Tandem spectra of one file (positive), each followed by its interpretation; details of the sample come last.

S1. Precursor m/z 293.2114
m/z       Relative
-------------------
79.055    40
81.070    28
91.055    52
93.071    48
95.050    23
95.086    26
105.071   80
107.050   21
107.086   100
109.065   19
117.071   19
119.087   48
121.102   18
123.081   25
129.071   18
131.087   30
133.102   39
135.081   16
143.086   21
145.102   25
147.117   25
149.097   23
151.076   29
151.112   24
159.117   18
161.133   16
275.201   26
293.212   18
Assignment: Ion formula C18H29O3+; adduct and structure open. Eluted at 5.0 min.
Fragment ions: m/z 293.212 C18H29O3+ (precursor); m/z 275.201 C18H27O2+ loss of H2O; m/z 161.133 C12H17+ loss of C6H12O3; m/z 159.117 C12H15+ loss of C6H14O3; m/z 151.112 C10H15O+ loss of C8H14O2; m/z 151.076 C9H11O2+ loss of C9H18O; m/z 149.097 C10H13O+ loss of C8H16O2; m/z 147.117 C11H15+ loss of C7H14O3; m/z 145.102 C11H13+ loss of C7H16O3; m/z 143.086 C11H11+ loss of C7H18O3; m/z 135.081 C9H11O+ loss of C9H18O2; m/z 133.102 C10H13+ loss of C8H16O3; m/z 131.087 C10H11+ loss of C8H18O3; m/z 129.071 C10H9+ loss of C8H20O3; m/z 123.081 C8H11O+ loss of C10H18O2; m/z 121.102 C9H13+ loss of C9H16O3; m/z 119.087 C9H11+ loss of C9H18O3; m/z 117.071 C9H9+ loss of C9H20O3; m/z 109.065 C7H9O+ loss of C11H20O2; m/z 107.086 C8H11+ loss of C10H18O3; m/z 107.050 C7H7O+ loss of C11H22O2; m/z 105.071 C8H9+ loss of C10H20O3; m/z 95.086 C7H11+ loss of C11H18O3; m/z 95.050 C6H7O+ loss of C12H22O2; m/z 93.071 C7H9+; m/z 91.055 C7H7+; m/z 81.070 C6H9+; m/z 79.055 C6H7+

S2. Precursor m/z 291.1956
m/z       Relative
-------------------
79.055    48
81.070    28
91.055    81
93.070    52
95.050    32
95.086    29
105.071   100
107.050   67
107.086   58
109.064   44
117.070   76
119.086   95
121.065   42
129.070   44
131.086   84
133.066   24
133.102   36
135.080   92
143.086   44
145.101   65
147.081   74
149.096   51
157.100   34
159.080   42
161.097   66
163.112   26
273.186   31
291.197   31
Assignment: Ion formula C18H27O3+; adduct and structure open. Eluted at 5.1 min.
Fragment ions: m/z 291.197 C18H27O3+ (precursor); m/z 273.186 C18H25O2+ loss of H2O; m/z 163.112 C11H15O+ loss of C7H12O2; m/z 161.097 C11H13O+ loss of C7H14O2; m/z 159.080 C11H11O+ loss of C7H16O2; m/z 149.096 C10H13O+ loss of C8H14O2; m/z 147.081 C10H11O+ loss of C8H16O2; m/z 145.101 C11H13+ loss of C7H14O3; m/z 143.086 C11H11+ loss of C7H16O3; m/z 135.080 C9H11O+ loss of C9H16O2; m/z 133.102 C10H13+ loss of C8H14O3; m/z 133.066 C9H9O+ loss of C9H18O2; m/z 131.086 C10H11+ loss of C8H16O3; m/z 129.070 C10H9+ loss of C8H18O3; m/z 121.065 C8H9O+ loss of C10H18O2; m/z 119.086 C9H11+ loss of C9H16O3; m/z 117.070 C9H9+ loss of C9H18O3; m/z 107.086 C8H11+ loss of C10H16O3; m/z 107.050 C7H7O+ loss of C11H20O2; m/z 105.071 C8H9+ loss of C10H18O3; m/z 95.086 C7H11+ loss of C11H16O3; m/z 95.050 C6H7O+ loss of C12H20O2; m/z 93.070 C7H9+ loss of C11H18O3; m/z 91.055 C7H7+; m/z 81.070 C6H9+; m/z 79.055 C6H7+

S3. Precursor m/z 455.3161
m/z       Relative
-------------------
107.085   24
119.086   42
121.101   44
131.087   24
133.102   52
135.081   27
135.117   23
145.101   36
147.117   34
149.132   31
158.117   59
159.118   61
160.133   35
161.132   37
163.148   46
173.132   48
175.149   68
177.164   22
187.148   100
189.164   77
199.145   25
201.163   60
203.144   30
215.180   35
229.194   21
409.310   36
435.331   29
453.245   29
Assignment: Ion formula C29H43O4+; adduct and structure open. Eluted at 5.2 min.
Fragment ions: m/z 409.310 C28H41O2+ loss of CH2O2; m/z 215.180 C16H23+; m/z 203.144 C14H19O+; m/z 201.163 C15H21+; m/z 189.164 C14H21+; m/z 187.148 C14H19+; m/z 177.164 C13H21+; m/z 175.149 C13H19+; m/z 163.148 C12H19+; m/z 159.118 C12H15+; m/z 147.117 C11H15+; m/z 145.101 C11H13+; m/z 135.117 C10H15+; m/z 135.081 C9H11O+; m/z 133.102 C10H13+; m/z 121.101 C9H13+; m/z 119.086 C9H11+; m/z 107.085 C8H11+

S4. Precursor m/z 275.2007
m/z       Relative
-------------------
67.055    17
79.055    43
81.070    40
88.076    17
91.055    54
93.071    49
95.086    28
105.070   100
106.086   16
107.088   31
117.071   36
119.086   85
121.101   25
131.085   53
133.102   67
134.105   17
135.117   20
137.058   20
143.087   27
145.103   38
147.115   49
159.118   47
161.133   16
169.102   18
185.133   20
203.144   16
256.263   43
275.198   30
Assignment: Ion formula C18H27O2+; adduct and structure open. Likely class: Fatty Acyls. Eluted at 5.3 min.
Fragment ions: m/z 275.198 C18H27O2+ (precursor); m/z 203.144 C14H19O+ loss of C4H8O; m/z 185.133 C14H17+ loss of C4H10O2; m/z 161.133 C12H17+ loss of C6H10O2; m/z 145.103 C11H13+ loss of C7H14O2; m/z 143.087 C11H11+ loss of C7H16O2; m/z 135.117 C10H15+ loss of C8H12O2; m/z 133.102 C10H13+ loss of C8H14O2; m/z 131.085 C10H11+ loss of C8H16O2; m/z 121.101 C9H13+ loss of C9H14O2; m/z 119.086 C9H11+ loss of C9H16O2; m/z 117.071 C9H9+ loss of C9H18O2; m/z 105.070 C8H9+ loss of C10H18O2; m/z 95.086 C7H11+ loss of C11H16O2; m/z 93.071 C7H9+ loss of C11H18O2; m/z 91.055 C7H7+ loss of C11H20O2; m/z 81.070 C6H9+ loss of C12H18O2; m/z 79.055 C6H7+ loss of C12H20O2; m/z 67.055 C5H7+

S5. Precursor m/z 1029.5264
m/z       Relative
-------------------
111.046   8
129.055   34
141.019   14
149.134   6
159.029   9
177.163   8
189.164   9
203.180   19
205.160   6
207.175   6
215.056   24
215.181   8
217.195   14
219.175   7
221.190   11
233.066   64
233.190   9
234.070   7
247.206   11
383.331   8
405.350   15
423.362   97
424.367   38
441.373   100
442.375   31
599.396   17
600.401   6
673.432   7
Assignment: 3-(4'O-Malonyl)Rha(1-2)Gal(1-2)GluA-Soyasaponenol B( NMR), CC1OC(OC2C(OC3C(OC4CCC5(C)C(CCC6(C)C5CC=C5C7CC(C)(C)CC(O)C7(C)CCC56C)C4(C)CO)OC(C(=O)O)C(O)C3O)OC(CO)C(O)C2O)C(O)C(O)C1OC(=O)CC(=O)O or a close isomer (C51H80O21, [M+H]+). Likely class: Prenol lipids. Eluted at 5.4 min.
Fragment ions: m/z 673.432 C39H61O9+; m/z 599.396 C36H55O7+; m/z 441.373 C30H49O2+; m/z 423.362 C30H47O+; m/z 383.331 C27H43O+; m/z 247.206 C17H27O+; m/z 233.190 C16H25O+; m/z 233.066 C9H13O7+; m/z 221.190 C15H25O+; m/z 219.175 C15H23O+; m/z 217.195 C16H25+; m/z 215.181 C16H23+; m/z 215.056 C9H11O6+; m/z 207.175 C14H23O+; m/z 205.160 C14H21O+; m/z 203.180 C15H23+; m/z 189.164 C14H21+; m/z 159.029 C6H7O5+; m/z 149.134 C11H17+; m/z 141.019 C6H5O4+; m/z 129.055 C6H9O3+
Ranked candidates for C51H80O21 [M+H]+: 3-(4'O-Malonyl)Rha(1-2)Gal(1-2)GluA-Soyasaponenol B( NMR), CC1OC(OC2C(OC3C(OC4CCC5(C)C(CCC6(C)C5CC=C5C7CC(C)(C)CC(O)C7(C)CCC56C)C4(C)CO)OC(C(=O)O)C(O)C3O)OC(CO)C(O)C2O)C(O)C(O)C1OC(=O)CC(=O)O 13%; Pisumsaponin I, CC1OC(OC2C(OC3C(OC4CCC5(C)C(CCC6(C)C5CC=C5C7CC(C)(C)CC(OC(=O)CC(=O)O)C7(C)CCC56C)C4(C)CO)OC(C(=O)O)C(O)C3O)OC(CO)C(O)C2O)C(O)C(O)C1O 4%; not listed 83%

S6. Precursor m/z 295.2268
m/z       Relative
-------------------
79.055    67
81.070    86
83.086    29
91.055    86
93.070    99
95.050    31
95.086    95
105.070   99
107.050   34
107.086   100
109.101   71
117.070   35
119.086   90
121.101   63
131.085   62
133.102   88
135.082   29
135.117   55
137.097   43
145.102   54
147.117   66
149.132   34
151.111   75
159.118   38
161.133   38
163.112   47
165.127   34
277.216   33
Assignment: Ion formula C18H31O3+; adduct and structure open. Eluted at 5.5 min.
Fragment ions: m/z 163.112 C11H15O+ loss of C7H16O2; m/z 161.133 C12H17+ loss of C6H14O3; m/z 159.118 C12H15+ loss of C6H16O3; m/z 149.132 C11H17+ loss of C7H14O3; m/z 147.117 C11H15+ loss of C7H16O3; m/z 145.102 C11H13+ loss of C7H18O3; m/z 137.097 C9H13O+ loss of C9H18O2; m/z 135.117 C10H15+ loss of C8H16O3; m/z 133.102 C10H13+ loss of C8H18O3; m/z 131.085 C10H11+ loss of C8H20O3; m/z 119.086 C9H11+ loss of C9H20O3; m/z 117.070 C9H9+ loss of C9H22O3; m/z 109.101 C8H13+ loss of C10H18O3; m/z 107.086 C8H11+ loss of C10H20O3; m/z 107.050 C7H7O+ loss of C11H24O2; m/z 105.070 C8H9+ loss of C10H22O3; m/z 95.086 C7H11+; m/z 95.050 C6H7O+; m/z 93.070 C7H9+; m/z 91.055 C7H7+; m/z 83.086 C6H11+; m/z 81.070 C6H9+; m/z 79.055 C6H7+

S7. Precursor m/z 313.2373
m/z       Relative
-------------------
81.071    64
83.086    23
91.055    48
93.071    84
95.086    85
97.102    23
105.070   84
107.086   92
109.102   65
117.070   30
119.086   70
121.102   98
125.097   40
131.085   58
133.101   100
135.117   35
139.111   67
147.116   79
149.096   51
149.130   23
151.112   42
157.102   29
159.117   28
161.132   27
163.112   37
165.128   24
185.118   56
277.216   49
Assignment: Ion formula C18H33O4+; adduct and structure open. Eluted at 5.7 min.
Fragment ions: m/z 277.216 C18H29O2+ loss of 2 H2O; m/z 185.118 C10H17O3+ loss of C8H16O; m/z 165.128 C11H17O+ loss of C7H16O3; m/z 163.112 C11H15O+ loss of C7H18O3; m/z 161.132 C12H17+ loss of C6H16O4; m/z 159.117 C12H15+ loss of C6H18O4; m/z 157.102 C12H13+ loss of C6H20O4; m/z 151.112 C10H15O+ loss of C8H18O3; m/z 149.096 C10H13O+ loss of C8H20O3; m/z 147.116 C11H15+ loss of C7H18O4; m/z 139.111 C9H15O+ loss of C9H18O3; m/z 135.117 C10H15+ loss of C8H18O4; m/z 133.101 C10H13+ loss of C8H20O4; m/z 131.085 C10H11+ loss of C8H22O4; m/z 125.097 C8H13O+ loss of C10H20O3; m/z 121.102 C9H13+ loss of C9H20O4; m/z 119.086 C9H11+ loss of C9H22O4; m/z 117.070 C9H9+ loss of C9H24O4; m/z 109.102 C8H13+; m/z 107.086 C8H11+; m/z 105.070 C8H9+; m/z 97.102 C7H13+; m/z 95.086 C7H11+; m/z 93.071 C7H9+; m/z 91.055 C7H7+; m/z 83.086 C6H11+

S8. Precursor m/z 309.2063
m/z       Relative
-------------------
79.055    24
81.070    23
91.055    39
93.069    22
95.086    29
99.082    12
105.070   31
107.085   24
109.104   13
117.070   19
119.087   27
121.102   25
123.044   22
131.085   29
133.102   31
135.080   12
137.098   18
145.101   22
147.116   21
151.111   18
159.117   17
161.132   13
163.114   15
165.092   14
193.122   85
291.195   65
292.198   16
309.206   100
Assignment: Ion formula C18H29O4+; adduct and structure open. Eluted at 5.7 min.
Fragment ions: m/z 309.206 C18H29O4+ (precursor); m/z 291.195 C18H27O3+ loss of H2O; m/z 193.122 C12H17O2+ loss of C6H12O2; m/z 165.092 C10H13O2+ loss of C8H16O2; m/z 161.132 C12H17+ loss of C6H12O4; m/z 159.117 C12H15+ loss of C6H14O4; m/z 151.111 C10H15O+ loss of C8H14O3; m/z 145.101 C11H13+ loss of C7H16O4; m/z 133.102 C10H13+ loss of C8H16O4; m/z 131.085 C10H11+ loss of C8H18O4; m/z 123.044 C7H7O2+ loss of C11H22O2; m/z 121.102 C9H13+ loss of C9H16O4; m/z 117.070 C9H9+ loss of C9H20O4; m/z 105.070 C8H9+; m/z 95.086 C7H11+; m/z 93.069 C7H9+; m/z 91.055 C7H7+; m/z 81.070 C6H9+; m/z 79.055 C6H7+

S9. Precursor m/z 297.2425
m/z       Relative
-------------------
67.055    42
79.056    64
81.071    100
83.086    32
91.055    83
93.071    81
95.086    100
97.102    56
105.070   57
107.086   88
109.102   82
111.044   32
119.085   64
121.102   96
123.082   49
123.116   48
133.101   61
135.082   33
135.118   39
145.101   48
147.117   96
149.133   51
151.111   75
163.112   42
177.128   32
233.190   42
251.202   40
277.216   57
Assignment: Ion formula C18H33O3+; adduct and structure open. Eluted at 5.8 min.
Fragment ions: m/z 251.202 C16H27O2+ loss of C2H6O; m/z 163.112 C11H15O+ loss of C7H18O2; m/z 149.133 C11H17+ loss of C7H16O3; m/z 147.117 C11H15+ loss of C7H18O3; m/z 135.118 C10H15+ loss of C8H18O3; m/z 135.082 C9H11O+ loss of C9H22O2; m/z 133.101 C10H13+ loss of C8H20O3; m/z 123.116 C9H15+ loss of C9H18O3; m/z 123.082 C8H11O+ loss of C10H22O2; m/z 121.102 C9H13+ loss of C9H20O3; m/z 119.085 C9H11+ loss of C9H22O3; m/z 111.044 C6H7O2+ loss of C12H26O; m/z 109.102 C8H13+ loss of C10H20O3; m/z 107.086 C8H11+ loss of C10H22O3; m/z 105.070 C8H9+ loss of C10H24O3; m/z 97.102 C7H13+; m/z 95.086 C7H11+; m/z 93.071 C7H9+; m/z 91.055 C7H7+; m/z 83.086 C6H11+; m/z 81.071 C6H9+; m/z 67.055 C5H7+

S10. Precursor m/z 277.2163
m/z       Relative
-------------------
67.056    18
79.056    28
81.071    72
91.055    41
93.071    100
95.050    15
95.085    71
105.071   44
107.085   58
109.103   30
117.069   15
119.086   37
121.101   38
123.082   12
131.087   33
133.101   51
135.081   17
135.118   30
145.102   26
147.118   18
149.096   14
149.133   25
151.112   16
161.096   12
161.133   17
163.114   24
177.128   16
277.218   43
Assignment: Ion formula C18H29O2+; adduct and structure open. Possibly an in-source product of S9. Eluted at 5.8 min.
Fragment ions: m/z 277.218 C18H29O2+ (precursor); m/z 177.128 C12H17O+ loss of C6H12O; m/z 161.133 C12H17+ loss of C6H12O2; m/z 161.096 C11H13O+ loss of C7H16O; m/z 151.112 C10H15O+ loss of C8H14O; m/z 149.133 C11H17+ loss of C7H12O2; m/z 149.096 C10H13O+ loss of C8H16O; m/z 147.118 C11H15+ loss of C7H14O2; m/z 145.102 C11H13+ loss of C7H16O2; m/z 135.118 C10H15+ loss of C8H14O2; m/z 135.081 C9H11O+ loss of C9H18O; m/z 133.101 C10H13+ loss of C8H16O2; m/z 131.087 C10H11+ loss of C8H18O2; m/z 121.101 C9H13+ loss of C9H16O2; m/z 119.086 C9H11+ loss of C9H18O2; m/z 117.069 C9H9+ loss of C9H20O2; m/z 109.103 C8H13+ loss of C10H16O2; m/z 105.071 C8H9+ loss of C10H20O2; m/z 95.085 C7H11+ loss of C11H18O2; m/z 95.050 C6H7O+ loss of C12H22O; m/z 93.071 C7H9+ loss of C11H20O2; m/z 91.055 C7H7+ loss of C11H22O2; m/z 81.071 C6H9+ loss of C12H20O2

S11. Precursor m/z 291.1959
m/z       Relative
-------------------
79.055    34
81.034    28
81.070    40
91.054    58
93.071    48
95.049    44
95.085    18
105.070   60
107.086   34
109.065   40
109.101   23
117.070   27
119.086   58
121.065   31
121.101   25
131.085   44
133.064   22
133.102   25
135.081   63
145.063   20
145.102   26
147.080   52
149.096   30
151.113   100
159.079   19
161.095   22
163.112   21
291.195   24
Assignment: Ion formula C18H27O3+; adduct and structure open. Eluted at 5.9 min.
Fragment ions: m/z 291.195 C18H27O3+ (precursor); m/z 163.112 C11H15O+ loss of C7H12O2; m/z 151.113 C10H15O+ loss of C8H12O2; m/z 149.096 C10H13O+ loss of C8H14O2; m/z 147.080 C10H11O+ loss of C8H16O2; m/z 145.102 C11H13+ loss of C7H14O3; m/z 135.081 C9H11O+ loss of C9H16O2; m/z 133.102 C10H13+ loss of C8H14O3; m/z 133.064 C9H9O+ loss of C9H18O2; m/z 131.085 C10H11+ loss of C8H16O3; m/z 121.101 C9H13+ loss of C9H14O3; m/z 121.065 C8H9O+ loss of C10H18O2; m/z 119.086 C9H11+ loss of C9H16O3; m/z 117.070 C9H9+ loss of C9H18O3; m/z 109.101 C8H13+ loss of C10H14O3; m/z 109.065 C7H9O+ loss of C11H18O2; m/z 107.086 C8H11+ loss of C10H16O3; m/z 105.070 C8H9+ loss of C10H18O3; m/z 95.085 C7H11+ loss of C11H16O3; m/z 95.049 C6H7O+ loss of C12H20O2; m/z 93.071 C7H9+ loss of C11H18O3; m/z 91.054 C7H7+; m/z 81.070 C6H9+; m/z 81.034 C5H5O+; m/z 79.055 C6H7+

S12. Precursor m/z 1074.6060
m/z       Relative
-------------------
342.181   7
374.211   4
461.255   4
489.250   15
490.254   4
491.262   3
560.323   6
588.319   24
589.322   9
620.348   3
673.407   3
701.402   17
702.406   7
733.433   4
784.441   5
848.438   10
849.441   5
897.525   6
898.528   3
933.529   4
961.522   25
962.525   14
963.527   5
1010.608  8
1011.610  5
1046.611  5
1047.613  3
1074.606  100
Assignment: Likely formula C56H83N9O10S ([M+H]+, ion C56H84N9O10S+). Eluted at 6.0 min.
Fragment ions: m/z 1074.606 C56H84N9O10S+ (precursor); m/z 1010.608 C55H80N9O9+ loss of CH4OS; m/z 962.525 C54H72N7O7S+ loss of C2H12N2O3; m/z 961.522 C50H73N8O9S+ loss of C6H11NO
Ranked candidates for C56H83N9O10S [M+H]+: CCC(C)C1N=C(O)C(CC(C)C)N=C(O)C(CC[S+](C)[O-])N=C(O)C(C(C)CC)N=C(O)C(C(C)C)N=C(O)C(Cc2ccccc2)N=C(O)C(Cc2ccccc2)N=C(O)C2CCCN2C(=O)C2CCCN2C1=O 49%; Cyclolinopeptide C, CCC(C)C1NC(=O)C(CC[S+](C)[O-])NC(=O)C(C(C)CC)NC(=O)C(C(C)C)NC(=O)C(Cc2ccccc2)NC(=O)C(Cc2ccccc2)NC(=O)C2CCCN2C(=O)C2CCCN2C(=O)C(C(C)CC)NC1=O 18%; not listed 33%

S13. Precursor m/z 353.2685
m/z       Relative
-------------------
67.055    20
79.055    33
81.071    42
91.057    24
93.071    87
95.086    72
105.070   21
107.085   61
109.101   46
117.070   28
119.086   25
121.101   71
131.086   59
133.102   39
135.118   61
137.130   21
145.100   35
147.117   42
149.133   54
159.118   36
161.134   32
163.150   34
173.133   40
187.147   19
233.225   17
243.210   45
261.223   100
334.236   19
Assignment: Ion formula C21H37O4+; adduct and structure open. Likely class: Fatty Acyls. Eluted at 6.1 min.
Fragment ions: m/z 261.223 C18H29O+ loss of C3H8O3; m/z 173.133 C13H17+ loss of C8H20O4; m/z 163.150 C12H19+ loss of C9H18O4; m/z 161.134 C12H17+ loss of C9H20O4; m/z 159.118 C12H15+ loss of C9H22O4; m/z 149.133 C11H17+; m/z 147.117 C11H15+; m/z 135.118 C10H15+; m/z 133.102 C10H13+; m/z 131.086 C10H11+; m/z 121.101 C9H13+; m/z 119.086 C9H11+; m/z 117.070 C9H9+; m/z 109.101 C8H13+; m/z 107.085 C8H11+; m/z 105.070 C8H9+; m/z 95.086 C7H11+; m/z 93.071 C7H9+; m/z 79.055 C6H7+; m/z 67.055 C5H7+

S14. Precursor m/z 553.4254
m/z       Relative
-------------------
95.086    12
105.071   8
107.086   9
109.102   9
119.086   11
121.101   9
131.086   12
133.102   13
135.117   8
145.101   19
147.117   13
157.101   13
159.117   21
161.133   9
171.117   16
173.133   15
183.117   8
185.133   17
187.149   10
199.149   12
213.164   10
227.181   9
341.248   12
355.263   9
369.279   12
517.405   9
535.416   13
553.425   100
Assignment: Ion formula probably C36H57O4+. Eluted at 6.2 min.
Fragment ions: m/z 553.425 C36H57O4+ (precursor); m/z 535.416 C36H55O3+ loss of H2O; m/z 517.405 C36H53O2+ loss of 2 H2O; m/z 369.279 C25H37O2+ loss of C11H20O2; m/z 341.248 C23H33O2+; m/z 227.181 C17H23+; m/z 213.164 C16H21+; m/z 199.149 C15H19+; m/z 187.149 C14H19+; m/z 185.133 C14H17+; m/z 183.117 C14H15+; m/z 173.133 C13H17+; m/z 171.117 C13H15+; m/z 161.133 C12H17+; m/z 159.117 C12H15+; m/z 157.101 C12H13+; m/z 147.117 C11H15+; m/z 145.101 C11H13+; m/z 135.117 C10H15+; m/z 133.102 C10H13+; m/z 131.086 C10H11+; m/z 121.101 C9H13+; m/z 119.086 C9H11+; m/z 109.102 C8H13+; m/z 107.086 C8H11+; m/z 105.071 C8H9+; m/z 95.086 C7H11+

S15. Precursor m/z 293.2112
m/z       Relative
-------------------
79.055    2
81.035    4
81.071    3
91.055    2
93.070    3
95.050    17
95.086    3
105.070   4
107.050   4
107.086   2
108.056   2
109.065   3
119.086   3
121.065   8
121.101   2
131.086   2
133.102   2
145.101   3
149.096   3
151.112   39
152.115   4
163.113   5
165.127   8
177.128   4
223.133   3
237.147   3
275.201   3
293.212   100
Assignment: Ion formula C18H29O3+; adduct and structure open. Eluted at 6.2 min.
Fragment ions: m/z 293.212 C18H29O3+ (precursor); m/z 275.201 C18H27O2+ loss of H2O; m/z 223.133 C13H19O3+ loss of C5H10; m/z 177.128 C12H17O+ loss of C6H12O2; m/z 165.127 C11H17O+ loss of C7H12O2; m/z 163.113 C11H15O+ loss of C7H14O2; m/z 151.112 C10H15O+ loss of C8H14O2; m/z 149.096 C10H13O+ loss of C8H16O2; m/z 145.101 C11H13+ loss of C7H16O3; m/z 133.102 C10H13+ loss of C8H16O3; m/z 131.086 C10H11+ loss of C8H18O3; m/z 121.101 C9H13+ loss of C9H16O3; m/z 121.065 C8H9O+ loss of C10H20O2; m/z 119.086 C9H11+ loss of C9H18O3; m/z 109.065 C7H9O+ loss of C11H20O2; m/z 107.086 C8H11+ loss of C10H18O3; m/z 107.050 C7H7O+ loss of C11H22O2; m/z 105.070 C8H9+ loss of C10H20O3; m/z 95.086 C7H11+ loss of C11H18O3; m/z 95.050 C6H7O+ loss of C12H22O2; m/z 93.070 C7H9+; m/z 91.055 C7H7+; m/z 81.071 C6H9+; m/z 81.035 C5H5O+; m/z 79.055 C6H7+

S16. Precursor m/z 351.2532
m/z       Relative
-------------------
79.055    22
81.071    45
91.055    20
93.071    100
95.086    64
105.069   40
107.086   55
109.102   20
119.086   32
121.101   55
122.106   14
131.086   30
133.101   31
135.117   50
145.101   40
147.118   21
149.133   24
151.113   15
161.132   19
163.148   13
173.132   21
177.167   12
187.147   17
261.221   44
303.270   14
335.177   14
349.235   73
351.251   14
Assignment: Likely formula C21H34O4 ([M+H]+, ion C21H35O4+). Eluted at 6.3 min.
Fragment ions: m/z 351.251 C21H35O4+ (precursor); m/z 173.132 C13H17+ loss of C8H18O4; m/z 163.148 C12H19+ loss of C9H16O4; m/z 161.132 C12H17+ loss of C9H18O4; m/z 151.113 C10H15O+; m/z 149.133 C11H17+; m/z 147.118 C11H15+; m/z 145.101 C11H13+; m/z 135.117 C10H15+; m/z 133.101 C10H13+; m/z 131.086 C10H11+; m/z 121.101 C9H13+; m/z 119.086 C9H11+; m/z 109.102 C8H13+; m/z 107.086 C8H11+; m/z 95.086 C7H11+; m/z 93.071 C7H9+; m/z 91.055 C7H7+; m/z 81.071 C6H9+

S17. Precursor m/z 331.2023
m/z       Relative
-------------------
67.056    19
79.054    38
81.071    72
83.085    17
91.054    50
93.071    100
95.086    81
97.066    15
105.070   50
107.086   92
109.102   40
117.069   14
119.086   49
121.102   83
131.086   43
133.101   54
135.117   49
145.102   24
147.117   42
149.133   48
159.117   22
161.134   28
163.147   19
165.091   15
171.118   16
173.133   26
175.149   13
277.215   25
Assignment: Ion C19H32KO2+; neutral C19H32O2, RDBE 4; structure open. Eluted at 6.4 min.
Fragment ions: m/z 175.149 C13H19+ loss of C6H13KO2; m/z 173.133 C13H17+ loss of C6H15KO2; m/z 171.118 C13H15+ loss of C6H17KO2; m/z 165.091 C10H13O2+ loss of C9H19K; m/z 161.134 C12H17+ loss of C7H15KO2; m/z 159.117 C12H15+ loss of C7H17KO2; m/z 149.133 C11H17+ loss of C8H15KO2; m/z 147.117 C11H15+ loss of C8H17KO2; m/z 145.102 C11H13+ loss of C8H19KO2; m/z 135.117 C10H15+ loss of C9H17KO2; m/z 133.101 C10H13+ loss of C9H19KO2; m/z 131.086 C10H11+; m/z 121.102 C9H13+; m/z 119.086 C9H11+; m/z 117.069 C9H9+; m/z 109.102 C8H13+; m/z 107.086 C8H11+; m/z 105.070 C8H9+; m/z 97.066 C6H9O+; m/z 95.086 C7H11+; m/z 93.071 C7H9+; m/z 91.054 C7H7+; m/z 83.085 C6H11+; m/z 81.071 C6H9+; m/z 79.054 C6H7+

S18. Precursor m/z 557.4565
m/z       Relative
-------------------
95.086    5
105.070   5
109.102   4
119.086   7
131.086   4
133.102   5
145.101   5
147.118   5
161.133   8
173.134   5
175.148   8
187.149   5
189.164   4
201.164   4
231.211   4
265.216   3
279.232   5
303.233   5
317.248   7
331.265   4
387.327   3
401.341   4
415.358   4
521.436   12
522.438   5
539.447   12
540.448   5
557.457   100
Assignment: Ion formula probably C36H61O4+. Eluted at 6.5 min.
Fragment ions: m/z 557.457 C36H61O4+ (precursor); m/z 539.447 C36H59O3+ loss of H2O; m/z 521.436 C36H57O2+ loss of 2 H2O; m/z 415.358 C28H47O2+ loss of C8H14O2; m/z 401.341 C27H45O2+ loss of C9H16O2; m/z 387.327 C26H43O2+ loss of C10H18O2; m/z 331.265 C22H35O2+; m/z 317.248 C21H33O2+; m/z 303.233 C20H31O2+; m/z 279.232 C18H31O2+; m/z 265.216 C17H29O2+; m/z 231.211 C17H27+; m/z 201.164 C15H21+; m/z 189.164 C14H21+; m/z 187.149 C14H19+; m/z 175.148 C13H19+; m/z 173.134 C13H17+; m/z 161.133 C12H17+; m/z 147.118 C11H15+; m/z 145.101 C11H13+; m/z 133.102 C10H13+; m/z 131.086 C10H11+; m/z 119.086 C9H11+; m/z 109.102 C8H13+; m/z 105.070 C8H9+; m/z 95.086 C7H11+

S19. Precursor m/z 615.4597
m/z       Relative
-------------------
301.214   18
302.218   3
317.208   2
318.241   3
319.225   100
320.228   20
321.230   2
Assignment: Ion formula C36H64NaO6+; adduct and structure open. Likely class: Fatty Acyls. Eluted at 6.5 min.
Fragment ions: m/z 319.225 C18H32NaO3+; m/z 301.214 C18H30NaO2+

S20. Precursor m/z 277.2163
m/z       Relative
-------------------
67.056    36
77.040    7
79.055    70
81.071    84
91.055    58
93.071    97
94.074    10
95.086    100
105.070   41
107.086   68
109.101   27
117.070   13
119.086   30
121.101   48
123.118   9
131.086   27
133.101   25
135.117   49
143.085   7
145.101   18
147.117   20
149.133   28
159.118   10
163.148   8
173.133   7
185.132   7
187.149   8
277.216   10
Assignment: Ion formula C18H29O2+; adduct and structure open. Eluted at 6.6 min.
Fragment ions: m/z 277.216 C18H29O2+ (precursor); m/z 187.149 C14H19+ loss of C4H10O2; m/z 173.133 C13H17+ loss of C5H12O2; m/z 163.148 C12H19+ loss of C6H10O2; m/z 159.118 C12H15+ loss of C6H14O2; m/z 149.133 C11H17+ loss of C7H12O2; m/z 147.117 C11H15+ loss of C7H14O2; m/z 145.101 C11H13+ loss of C7H16O2; m/z 143.085 C11H11+ loss of C7H18O2; m/z 135.117 C10H15+ loss of C8H14O2; m/z 133.101 C10H13+ loss of C8H16O2; m/z 131.086 C10H11+ loss of C8H18O2; m/z 123.118 C9H15+ loss of C9H14O2; m/z 121.101 C9H13+ loss of C9H16O2; m/z 119.086 C9H11+ loss of C9H18O2; m/z 117.070 C9H9+ loss of C9H20O2; m/z 109.101 C8H13+ loss of C10H16O2; m/z 107.086 C8H11+ loss of C10H18O2; m/z 105.070 C8H9+ loss of C10H20O2; m/z 95.086 C7H11+ loss of C11H18O2; m/z 93.071 C7H9+ loss of C11H20O2; m/z 91.055 C7H7+ loss of C11H22O2; m/z 81.071 C6H9+ loss of C12H20O2; m/z 79.055 C6H7+ loss of C12H22O2

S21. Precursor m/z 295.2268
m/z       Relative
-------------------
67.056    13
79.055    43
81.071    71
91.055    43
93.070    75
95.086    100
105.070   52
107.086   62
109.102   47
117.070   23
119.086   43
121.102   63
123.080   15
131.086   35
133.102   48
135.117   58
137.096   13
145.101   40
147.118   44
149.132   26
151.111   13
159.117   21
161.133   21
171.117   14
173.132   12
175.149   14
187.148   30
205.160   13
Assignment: Ion formula C18H31O3+; adduct and structure open. Eluted at 6.6 min.
Fragment ions: m/z 205.160 C14H21O+ loss of C4H10O2; m/z 175.149 C13H19+ loss of C5H12O3; m/z 161.133 C12H17+ loss of C6H14O3; m/z 159.117 C12H15+ loss of C6H16O3; m/z 151.111 C10H15O+ loss of C8H16O2; m/z 149.132 C11H17+ loss of C7H14O3; m/z 147.118 C11H15+ loss of C7H16O3; m/z 145.101 C11H13+ loss of C7H18O3; m/z 137.096 C9H13O+ loss of C9H18O2; m/z 135.117 C10H15+ loss of C8H16O3; m/z 133.102 C10H13+ loss of C8H18O3; m/z 131.086 C10H11+ loss of C8H20O3; m/z 123.080 C8H11O+ loss of C10H20O2; m/z 121.102 C9H13+ loss of C9H18O3; m/z 119.086 C9H11+ loss of C9H20O3; m/z 117.070 C9H9+ loss of C9H22O3; m/z 109.102 C8H13+ loss of C10H18O3; m/z 107.086 C8H11+ loss of C10H20O3; m/z 105.070 C8H9+ loss of C10H22O3; m/z 95.086 C7H11+; m/z 93.070 C7H9+; m/z 91.055 C7H7+; m/z 81.071 C6H9+; m/z 79.055 C6H7+

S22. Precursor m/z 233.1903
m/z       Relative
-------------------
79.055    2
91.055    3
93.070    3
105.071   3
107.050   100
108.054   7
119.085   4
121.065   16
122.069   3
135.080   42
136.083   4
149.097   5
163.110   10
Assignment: Ion formula C16H25O+; adduct and structure open. Eluted at 6.7 min.
Fragment ions: m/z 149.097 C10H13O+ loss of C6H12; m/z 135.080 C9H11O+ loss of C7H14; m/z 121.065 C8H9O+ loss of C8H16; m/z 107.050 C7H7O+ loss of C9H18

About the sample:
Source given for the study: Rhinoceros
MS platform: maXis
Preparation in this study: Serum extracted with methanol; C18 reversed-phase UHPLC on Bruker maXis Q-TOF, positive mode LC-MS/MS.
Dataset: SD Zoo - Rhino serum - 2020
Keywords: Rhino, serum metabolome
